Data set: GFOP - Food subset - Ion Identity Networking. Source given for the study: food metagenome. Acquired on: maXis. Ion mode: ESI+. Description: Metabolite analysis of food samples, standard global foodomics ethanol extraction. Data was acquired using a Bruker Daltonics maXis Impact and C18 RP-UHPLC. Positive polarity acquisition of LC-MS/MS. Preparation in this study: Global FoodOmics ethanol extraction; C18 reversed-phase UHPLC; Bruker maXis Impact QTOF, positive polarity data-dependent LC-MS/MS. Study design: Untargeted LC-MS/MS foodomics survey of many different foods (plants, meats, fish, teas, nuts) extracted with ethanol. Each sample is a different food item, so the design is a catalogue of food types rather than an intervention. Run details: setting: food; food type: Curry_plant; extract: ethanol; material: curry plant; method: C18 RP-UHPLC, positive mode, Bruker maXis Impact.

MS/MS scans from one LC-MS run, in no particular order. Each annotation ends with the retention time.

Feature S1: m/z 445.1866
139.0394 → 20 (C7H7O3+)
155.0709 → 71
165.0189 → 20 (C8H5O4+)
167.0709 → 81
193.0506 → 19 (C10H9O4+)
205.0505 → 75 (C11H9O4+)
213.0767 → 22 (C10H13O5+)
217.0502 → 100 (C12H9O4+)
221.0813 → 51 (C12H13O4+)
223.0610 → 32 (C11H11O5+)
235.0611 → 29 (C12H11O5+)
261.1130 → 26 (C15H17O4+ loss of C9H12O4)
279.1232 → 21 (C15H19O5+ loss of C9H10O3)
371.1130 → 18 (C20H19O7+ loss of C4H10O)
Interpretation: Likely formula C24H28O8 ([M+H]+, ion C24H29O8+). Estimated probability 0.97. It comes off at 7.5 min.

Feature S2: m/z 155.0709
65.0404 → 4
68.9971 → 11 (C3HO2+ loss of C5H10O)
77.0386 → 5 (C6H5+ loss of C2H6O3)
79.0535 → 19 (C6H7+ loss of C2H4O3)
81.0710 → 17 (C6H9+ loss of C2H2O3)
87.0076 → 11 (C3H3O3+ loss of C5H8)
90.9462 → 4
105.0454 → 8
109.0647 → 20 (C7H9O+ loss of CH2O2)
127.0765 → 7 (C7H11O2+ loss of CO)
140.0470 → 24 (C7H8O3+•)
155.0702 → 100
Interpretation: Ion formula C8H11O3+; adduct and structure open. Estimated probability 1.00. It comes off at 7.2 min.

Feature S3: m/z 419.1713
155.0713 → 52
165.0192 → 19 (C8H5O4+)
167.0709 → 100
181.0879 → 24
195.0664 → 32 (C10H11O4+)
195.1021 → 38 (C11H15O3+)
207.0646 → 20 (C11H11O4+)
217.0869 → 23 (C13H13O3+)
221.0804 → 24 (C12H13O4+ loss of C10H14O4)
235.0976 → 71 (C13H15O4+ loss of C9H12O4)
247.0963 → 48 (C14H15O4+ loss of C8H12O4)
253.1093 → 28
257.0813 → 33 (C15H13O4+ loss of C7H14O4)
265.1078 → 58 (C14H17O5+ loss of C8H10O3)
Interpretation: Likely formula C22H26O8 ([M+H]+, ion C22H27O8+). Estimated probability 0.92. It comes off at 7.6 min.

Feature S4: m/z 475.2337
139.0735 → 11
155.0712 → 23
167.0704 → 89
168.0727 → 12
169.0503 → 7 (C8H9O4+)
181.0542 → 8
195.1025 → 38 (C11H15O3+)
196.1049 → 7
223.0981 → 100 (C12H15O4+)
224.1014 → 11
235.1373 → 7
253.1424 → 16
283.1229 → 17
309.1714 → 17 (C17H25O5+ loss of C9H10O3)
Interpretation: Ion formula C26H35O8+; adduct and structure open. Estimated probability 0.94. It comes off at 6.4 min.

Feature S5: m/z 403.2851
135.0812 → 5 (C9H11O+)
139.0771 → 18
155.0702 → 8
167.0711 → 48
181.0533 → 9
181.0868 → 100 (C10H13O3+)
182.0905 → 8
191.0714 → 8 (C11H11O3+)
193.0498 → 11 (C10H9O4+)
203.0694 → 8
205.1956 → 5 (C15H25+ loss of C10H14O4)
209.0800 → 11 (C11H13O4+ loss of C14H26)
221.0819 → 7 (C12H13O4+ loss of C13H26)
235.0966 → 8 (C13H15O4+ loss of C12H24)
Interpretation: Ion formula C25H39O4+; adduct and structure open. Estimated probability 0.94. It comes off at 7.5 min.

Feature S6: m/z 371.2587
123.1181 → 4 (C9H15+)
139.0755 → 9 (C8H11O2+)
149.1341 → 11
167.0711 → 100
168.0745 → 9
208.1473 → 3
Interpretation: Ion formula C24H35O3+; adduct and structure open. Likely class: Prenol lipids. Estimated probability 1.00. It comes off at 6.9 min.

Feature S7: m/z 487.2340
155.0708 → 80
163.0393 → 9 (C9H7O3+)
167.0711 → 38
181.0503 → 100 (C9H9O4+)
182.0545 → 13
193.0500 → 32 (C10H9O4+)
221.0806 → 20 (C12H13O4+)
233.0797 → 6
235.0981 → 10 (C13H15O4+)
247.0968 → 11 (C14H15O4+)
303.1613 → 9 (C18H23O4+ loss of C9H12O4)
315.1604 → 11 (C19H23O4+ loss of C8H12O4)
347.1147 → 48 (C18H19O7+ loss of C9H16O)
348.1187 → 8
Interpretation: Likely formula C27H34O8 ([M+H]+, ion C27H35O8+). Estimated probability 0.96. It comes off at 7.0 min.

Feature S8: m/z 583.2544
155.0706 → 40
167.0710 → 52
169.0867 → 32 (C9H13O3+)
181.0504 → 100 (C9H9O4+)
181.0868 → 57 (C10H13O3+)
223.1340 → 56 (C13H19O3+)
237.1490 → 71 (C14H21O3+)
249.1133 → 39 (C14H17O4+)
347.1136 → 60 (C18H19O7+)
361.1296 → 52 (C19H21O7+)
403.1761 → 44 (C22H27O7+ loss of C10H12O3)
415.1760 → 36 (C23H27O7+ loss of C9H12O3)
417.1911 → 49 (C23H29O7+ loss of C9H10O3)
429.1907 → 35 (C24H29O7+ loss of C8H10O3)
Interpretation: Likely formula C32H38O10 ([M+H]+, ion C32H39O10+). Likely class: Organooxygen compounds. Estimated probability 0.93. It comes off at 7.3 min.

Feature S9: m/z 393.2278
155.0710 → 7
167.0708 → 100
168.0745 → 13
181.0867 → 11 (C10H13O3+)
195.1023 → 70 (C11H15O3+ loss of C11H18O3)
196.1053 → 8
208.1463 → 12 (C13H20O2+•)
209.1181 → 7 (C12H17O3+ loss of C10H16O3)
209.1532 → 11 (C13H21O2+ loss of C9H12O4)
223.0972 → 60 (C12H15O4+ loss of C10H18O2)
224.1000 → 8
237.1125 → 7 (C13H17O4+ loss of C9H16O2)
375.2171 → 23 (C22H31O5+ loss of H2O)
376.2206 → 6
Interpretation: Ion formula C22H33O6+; adduct and structure open. Estimated probability 0.98. It comes off at 6.6 min.

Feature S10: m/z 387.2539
139.0758 → 7 (C8H11O2+)
141.0549 → 25 (C7H9O3+)
147.1174 → 5 (C11H15+)
149.1329 → 5 (C11H17+)
153.0549 → 15 (C8H9O3+)
163.0398 → 8 (C9H7O3+)
167.0705 → 100
168.0740 → 8
175.0401 → 8 (C10H7O3+)
181.0503 → 49 (C9H9O4+)
181.0869 → 12 (C10H13O3+)
193.0501 → 34 (C10H9O4+ loss of C14H26)
237.1149 → 5
249.1141 → 8 (C14H17O4+ loss of C10H18)
Interpretation: Ion formula probably C24H35O4+. Estimated probability 0.88. It comes off at 6.7 min.

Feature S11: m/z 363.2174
141.0926 → 30
155.0710 → 28
165.0922 → 16 (C10H13O2+ loss of C11H18O3)
167.0704 → 11
167.1084 → 23
179.1445 → 16 (C12H19O+ loss of C9H12O4)
193.0861 → 12 (C11H13O3+ loss of C10H18O2)
208.1463 → 16 (C13H20O2+•)
221.1546 → 34 (C14H21O2+ loss of C7H10O3)
223.1332 → 37 (C13H19O3+ loss of C8H12O2)
249.1107 → 11
249.1488 → 15 (C15H21O3+ loss of C6H10O2)
307.1906 → 11 (C18H27O4+ loss of C3H4O)
363.2188 → 100 (C21H31O5+ precursor)
Interpretation: Ion formula C21H31O5+; adduct and structure open. Estimated probability 0.96. It comes off at 7.5 min.

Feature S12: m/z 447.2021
155.0709 → 61
165.0194 → 25 (C8H5O4+)
167.0711 → 53
181.0500 → 20 (C9H9O4+)
193.0506 → 12 (C10H9O4+)
195.1026 → 13 (C11H15O3+)
207.0658 → 100 (C11H11O4+)
208.0706 → 16
219.0659 → 84 (C12H11O4+)
220.0717 → 17
221.0818 → 26 (C12H13O4+)
225.0751 → 12 (C11H13O5+)
275.1306 → 39
373.1279 → 18 (C20H21O7+ loss of C4H10O)
Interpretation: Likely formula C24H30O8 ([M+H]+, ion C24H31O8+). Likely class: Organooxygen compounds. Estimated probability 0.95. It comes off at 6.9 min.

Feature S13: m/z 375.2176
153.0544 → 30 (C8H9O3+)
167.0708 → 100
168.0741 → 15
179.1066 → 17 (C11H15O2+ loss of C11H16O3)
180.1131 → 12
193.1236 → 17 (C12H17O2+ loss of C10H14O3)
194.1292 → 12
195.1029 → 40 (C11H15O3+ loss of C11H16O2)
195.1371 → 12
207.1388 → 12 (C13H19O2+ loss of C9H12O3)
208.1463 → 69 (C13H20O2+•)
209.1534 → 47 (C13H21O2+ loss of C9H10O3)
223.0979 → 11 (C12H15O4+ loss of C10H16O)
375.2180 → 81 (C22H31O5+ precursor)
Interpretation: Likely formula C22H30O5 ([M+H]+, ion C22H31O5+). Estimated probability 0.96. It comes off at 6.5 min.

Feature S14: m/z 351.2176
109.1012 → 3
127.0749 → 3
135.0812 → 5 (C9H11O+)
135.1169 → 3
167.0702 → 8
169.0862 → 15 (C9H13O3+ loss of C11H18O2)
181.0863 → 100 (C10H13O3+ loss of C10H18O2)
182.0904 → 10
195.1021 → 7 (C11H15O3+ loss of C9H16O2)
209.1185 → 47 (C12H17O3+ loss of C8H14O2)
210.1213 → 5
237.1124 → 23 (C13H17O4+ loss of C7H14O)
261.2219 → 4 (C18H29O+ loss of C2H2O4)
267.1604 → 8 (C15H23O4+ loss of C5H8O)
Interpretation: Likely formula C20H30O5 ([M+H]+, ion C20H31O5+). Estimated probability 0.94. It comes off at 6.9 min.

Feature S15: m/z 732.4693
98.0976 → 5 (C6H12N+)
142.1231 → 100 (C8H16NO+)
143.1255 → 10
157.0874 → 3
189.1134 → 11 (C9H17O4+)
337.1069 → 9
345.1704 → 7
347.1878 → 4
359.1861 → 5
415.2098 → 23
416.2146 → 7
437.1933 → 15
438.1935 → 4
732.4680 → 21 (C41H66NO10+ precursor)
Interpretation: Formula C41H65NO10, ion [M+H]+. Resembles Spinosyn A (CCC1CCCC(OC2CCC(N(C)C)C(C)O2)C(C)C(=O)C2=CC3C(C=CC4CC(OC5OC(C)C(OC)C(OC)C5OC)CC43)C2CC(=O)O1) but not peak for peak; possibly an isomer. Class: Organic oxygen compounds > Organooxygen compounds. It comes off at 6.4 min.

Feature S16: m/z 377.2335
139.0763 → 6 (C8H11O2+)
147.1150 → 4
167.0705 → 100
168.0746 → 9
179.1065 → 3
181.0875 → 4
193.1236 → 4
203.1797 → 6 (C15H23+ loss of C7H10O5)
207.1391 → 5 (C13H19O2+ loss of C9H14O3)
208.1465 → 15 (C13H20O2+•)
209.1553 → 13 (C13H21O2+ loss of C9H12O3)
223.1304 → 5
235.1301 → 4
375.2172 → 18
Interpretation: Ion formula C22H33O5+; adduct and structure open. Estimated probability 0.92. It comes off at 7.1 min.

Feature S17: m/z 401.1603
155.0706 → 24
167.0708 → 54
181.0506 → 6 (C9H9O4+)
181.0862 → 16 (C10H13O3+)
187.0388 → 6 (C11H7O3+)
193.0496 → 14 (C10H9O4+)
193.0868 → 6 (C11H13O3+)
205.0500 → 11 (C11H9O4+ loss of C11H16O3)
217.0857 → 10 (C13H13O3+ loss of C9H12O4)
229.0872 → 20 (C14H13O3+ loss of C8H12O4)
235.0974 → 100 (C13H15O4+ loss of C9H10O3)
236.0992 → 12
247.0970 → 92 (C14H15O4+ loss of C8H10O3)
248.1005 → 14
Interpretation: Likely formula C22H24O7 ([M+H]+, ion C22H25O7+). Estimated probability 0.95. It comes off at 7.4 min.

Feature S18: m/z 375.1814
139.0758 → 100 (C8H11O2+)
140.0787 → 9
163.0397 → 13 (C9H7O3+)
167.0712 → 34
168.0748 → 4
175.0403 → 21 (C10H7O3+)
181.0504 → 81 (C9H9O4+ loss of C12H18O2)
182.0536 → 7
193.0502 → 94 (C10H9O4+ loss of C11H18O2)
194.0539 → 8
208.1467 → 8
209.0819 → 10 (C11H13O4+ loss of C10H14O2)
209.1540 → 5 (C13H21O2+ loss of C8H6O4)
249.1131 → 21 (C14H17O4+ loss of C7H10O2)
Interpretation: Likely formula C21H26O6 ([M+H]+, ion C21H27O6+). Estimated probability 0.97. It comes off at 6.8 min.
Candidates for C21H26O6 [M+H]+, with the chance of each: CC(=O)c1c(O)c(CC=C(C)C)c(O)c(CC2=C(O)CC(C)CC2=O)c1O (in silico) 0.12; not listed 0.88

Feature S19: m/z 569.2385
155.0707 → 61
167.0708 → 100
181.0502 → 80 (C9H9O4+)
223.1336 → 100 (C13H19O3+)
224.1373 → 17
235.1334 → 27 (C14H19O3+)
249.1127 → 28 (C14H17O4+)
347.1135 → 80 (C18H19O7+)
348.1165 → 18
361.1653 → 29 (C20H25O6+)
403.1758 → 60 (C22H27O7+ loss of C9H10O3)
404.1787 → 15
415.1760 → 50 (C23H27O7+ loss of C8H10O3)
416.1796 → 15
Interpretation: Likely formula C31H36O10 ([M+H]+, ion C31H37O10+). Likely class: Organooxygen compounds. Estimated probability 0.98. It comes off at 7.1 min.

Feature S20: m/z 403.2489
139.0401 → 5 (C7H7O3+)
167.0709 → 41
179.1065 → 5 (C11H15O2+)
180.1151 → 6 (C11H16O2+•)
193.1231 → 9 (C12H17O2+)
195.1027 → 38 (C11H15O3+)
196.1056 → 4
207.1399 → 6
208.1466 → 49 (C13H20O2+•)
209.1542 → 54 (C13H21O2+ loss of C11H14O3)
210.1576 → 6
263.1650 → 5 (C16H23O3+ loss of C8H12O2)
401.1931 → 6
403.2486 → 100 (C24H35O5+ precursor)
Interpretation: Likely formula C24H34O5 ([M+H]+, ion C24H35O5+). Estimated probability 0.93. It comes off at 6.4 min.

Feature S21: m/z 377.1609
127.0769 → 9
139.0758 → 12 (C8H11O2+)
155.0709 → 52
167.0707 → 100
168.0741 → 6
169.0853 → 5 (C9H13O3+)
177.0916 → 6 (C11H13O2+)
181.0878 → 9
193.0863 → 25 (C11H13O3+ loss of C9H12O4)
205.0873 → 38 (C12H13O3+ loss of C8H12O4)
209.0817 → 8 (C11H13O4+ loss of C9H12O3)
211.0969 → 42 (C11H15O4+ loss of C9H10O3)
212.1000 → 6
223.0977 → 26 (C12H15O4+ loss of C8H10O3)
Interpretation: Likely formula C20H24O7 ([M+H]+, ion C20H25O7+). Estimated probability 0.91. It comes off at 7.5 min.

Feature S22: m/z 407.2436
167.0709 → 37
168.0733 → 15
169.0836 → 8
181.0866 → 100 (C10H13O3+)
182.0896 → 18
195.1027 → 12 (C11H15O3+)
208.1460 → 10
209.1183 → 61 (C12H17O3+ loss of C11H18O3)
209.1541 → 13 (C13H21O2+ loss of C10H14O4)
210.1230 → 7
237.1130 → 63 (C13H17O4+ loss of C10H18O2)
238.1152 → 8
389.2322 → 37 (C23H33O5+ loss of H2O)
390.2378 → 8
Interpretation: Likely formula C23H34O6 ([M+H]+, ion C23H35O6+). Estimated probability 0.98. It comes off at 6.8 min.

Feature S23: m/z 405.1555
155.0706 → 26
167.0708 → 100
168.0747 → 10
181.0500 → 27 (C9H9O4+)
181.0871 → 48 (C10H13O3+)
193.0519 → 13
203.0708 → 12 (C12H11O3+)
209.1182 → 9 (C12H17O3+ loss of C9H8O5)
221.0818 → 32 (C12H13O4+ loss of C9H12O4)
233.0814 → 20 (C13H13O4+ loss of C8H12O4)
237.1145 → 12
239.0913 → 14 (C12H15O5+ loss of C9H10O3)
251.0923 → 21 (C13H15O5+ loss of C8H10O3)
389.2320 → 10
Interpretation: Likely formula C21H24O8 ([M+H]+, ion C21H25O8+). Estimated probability 0.92. It comes off at 7.3 min.

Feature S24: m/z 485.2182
139.0403 → 8
155.0704 → 47
156.0754 → 4
163.0383 → 8
167.0708 → 28
181.0499 → 100 (C9H9O4+)
181.0863 → 4
182.0547 → 12
193.0497 → 24 (C10H9O4+)
194.0518 → 5
305.1033 → 5 (C16H17O6+ loss of C11H16O2)
331.1534 → 13 (C19H23O5+ loss of C8H10O3)
347.1126 → 16 (C18H19O7+ loss of C9H14O)
483.2054 → 4
Interpretation: Likely formula C27H32O8 ([M+H]+, ion C27H33O8+). Estimated probability 0.91. It comes off at 7.3 min.
Candidates for C27H32O8 [M+H]+, with the chance of each: C=C(C)C(=O)CCC(C)=CCc1c(O)c(Cc2c(O)c(C)c(CC)oc2=O)c(O)c(C(C)=O)c1O (in silico) 0.12; not listed 0.88

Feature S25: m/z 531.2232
155.0703 → 23
167.0707 → 26
263.0928 → 16 (C14H15O5+)
273.1125 → 11 (C16H17O4+)
275.0916 → 13 (C15H15O5+)
285.1137 → 5 (C17H17O4+)
291.1252 → 6
329.1397 → 41 (C19H21O5+)
330.1415 → 10
341.1398 → 12 (C20H21O5+ loss of C8H14O5)
347.1498 → 100 (C19H23O6+ loss of C9H12O4)
348.1527 → 25
359.1497 → 36 (C20H23O6+ loss of C8H12O4)
360.1540 → 10
Interpretation: Ion formula C28H35O10+; adduct and structure open. Estimated probability 0.96. It comes off at 7.1 min.
